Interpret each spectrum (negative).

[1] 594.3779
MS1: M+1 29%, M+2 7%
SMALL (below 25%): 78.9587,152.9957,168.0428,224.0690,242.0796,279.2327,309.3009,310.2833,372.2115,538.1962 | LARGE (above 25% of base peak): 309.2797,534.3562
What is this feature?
Fragments are those of a lysophosphatidylcholine. Mass fits LPC 20:1, C28H56NO7P, as [M+HCOO]-. Retention 10.4 min. Energy setting: 35.
Peak assignments: 78.9587: O3P- | 152.9957: C3H6O5P- | 224.0690: C7H15NO5P- | 309.2797: C20H37O2- | 534.3562: C27H53NO7P- (loss of C2H4O2)

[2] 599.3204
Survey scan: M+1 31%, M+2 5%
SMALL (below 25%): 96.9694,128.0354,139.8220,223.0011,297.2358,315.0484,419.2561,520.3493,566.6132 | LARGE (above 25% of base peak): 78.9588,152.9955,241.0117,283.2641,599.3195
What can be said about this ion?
Fragments are those of a lysophosphatidylinositol. Mass fits LPI 18:0, C27H53O12P, as [M-H]-. The spectrum gives chain length, not branching or attachment site. Retention 10.4 min. Energy setting: 35.
Peak assignments: 78.9588: O3P- | 96.9694: H2O4P- | 152.9955: C3H6O5P- | 223.0011: C6H8O7P- | 241.0117: C6H10O8P- | 283.2641: C18H35O2- | 315.0484: C9H16O10P- | 599.3195: C27H52O12P- (precursor)

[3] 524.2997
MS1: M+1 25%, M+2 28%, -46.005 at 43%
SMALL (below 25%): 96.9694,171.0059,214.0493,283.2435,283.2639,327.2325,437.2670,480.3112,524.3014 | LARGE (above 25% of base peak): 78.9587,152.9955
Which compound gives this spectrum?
Lipid LPS 18:0 (C24H48NO9P, [M-H]-), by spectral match. Retention 10.4 min. Energy setting: 35.
Peak assignments: 78.9587: O3P- | 152.9955: C3H6O5P- | 171.0059: C3H8O6P- | 283.2639: C18H35O2- | 437.2670: C21H42O7P- (loss of C3H5NO2) | 524.3014: C24H47NO9P- (precursor)

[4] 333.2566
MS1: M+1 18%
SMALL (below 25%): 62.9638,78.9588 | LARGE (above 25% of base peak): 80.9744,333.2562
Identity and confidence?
Ion C18H38O3P-, likely [M-H]- of C18H39O3P; structure open. Retention 10.4 min. Energy setting: 35.
Candidates for C18H39O3P [M-H]-, with the chance of each: CCCCCCCCCCCCCCCCCCO[PH](=O)O (29%) | octadecan-3-yl dihydrogen phosphite, CCCCCCCCCCCCCCCC(CC)OP(O)O (3%) | CC(C)CCCCCCCCCCCCCCCOP(O)O (in silico) (3%) | something else (65%)
Peak assignments: 78.9588: O3P- | 80.9744: H2O3P- | 333.2562: C18H38O3P- (precursor)

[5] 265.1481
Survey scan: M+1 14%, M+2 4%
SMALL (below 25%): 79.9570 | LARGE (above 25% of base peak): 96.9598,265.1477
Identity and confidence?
[M-H]- of C12H26O4S: Dodecyl sulfate, CCCCCCCCCCCCOS(=O)(=O)O, or an isomer much like it. Likely class: Organic sulfuric acids and derivatives. Retention 10.4 min. Energy setting: 35.
Candidates for C12H26O4S [M-H]-, with the chance of each: Dodecyl sulfate, CCCCCCCCCCCCOS(=O)(=O)O (91%) | something else (9%)
Peak assignments: 96.9598: HO4S- (loss of C12H24) | 265.1477: C12H25O4S- (precursor)

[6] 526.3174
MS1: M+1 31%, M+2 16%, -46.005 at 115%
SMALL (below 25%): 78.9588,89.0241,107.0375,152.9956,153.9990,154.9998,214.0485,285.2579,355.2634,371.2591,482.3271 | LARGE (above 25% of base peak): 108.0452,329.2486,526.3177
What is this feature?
The ion is C31H44NO6-. Retention 10.4 min. Energy setting: 35.
Peak assignments: 89.0241: C3H5O3- | 108.0452: C6H6NO- | 285.2579: C21H33- | 329.2486: C22H33O2- (loss of C9H11NO4) | 355.2634: C24H35O2- (loss of C7H9NO4) | 371.2591: C24H35O3- (loss of C7H9NO3) | 482.3271: C30H44NO4- (loss of CO2) | 526.3177: C31H44NO6- (precursor)

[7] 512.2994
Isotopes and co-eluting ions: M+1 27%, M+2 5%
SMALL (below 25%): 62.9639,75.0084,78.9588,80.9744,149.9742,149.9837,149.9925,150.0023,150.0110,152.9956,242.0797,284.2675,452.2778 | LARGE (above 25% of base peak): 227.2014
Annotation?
LPC 14:0, C22H46NO7P, [M+HCOO]-; lysophosphatidylcholine by its class-specific fragments. Branching and the place of the chain on the backbone are not determined. Retention 10.5 min. Energy setting: 35.
Peak assignments: 78.9588: O3P- | 227.2014: C14H27O2- | 452.2778: C21H43NO7P- (loss of C2H4O2)

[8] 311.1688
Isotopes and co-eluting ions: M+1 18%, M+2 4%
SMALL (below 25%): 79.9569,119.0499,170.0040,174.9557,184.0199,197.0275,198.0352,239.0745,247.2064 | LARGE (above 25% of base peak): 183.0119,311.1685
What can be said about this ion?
The ion is C17H27O3S-. Retention 10.5 min. Energy setting: 35.
Peak assignments: 183.0119: C8H7O3S- (loss of C9H20) | 184.0199: C8H8O3S-• | 311.1685: C17H27O3S- (precursor)

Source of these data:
Sample origin: Homo sapiens
Instrument: Thermo Fusion Tribrid Orbitrap
Preparation in this study: Biopsies (~5 mg) homogenised in 80% methanol, centrifuged, dried, reconstituted in 15% acetonitrile; reversed-phase UPLC CSH C18 on Orbitrap Fusion Tribrid, untargeted LC-MS.
Study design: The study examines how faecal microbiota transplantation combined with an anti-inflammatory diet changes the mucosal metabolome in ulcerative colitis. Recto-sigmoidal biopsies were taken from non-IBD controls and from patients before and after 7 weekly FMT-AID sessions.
Treatment: after FMT-AID
Clinical group: ulcerative colitis
Material: colon biopsy
Sample: chromatography: Reversed phase; ACQUITY UPLC CSH C18 (100 x 1 mm, 1.7 um)
Data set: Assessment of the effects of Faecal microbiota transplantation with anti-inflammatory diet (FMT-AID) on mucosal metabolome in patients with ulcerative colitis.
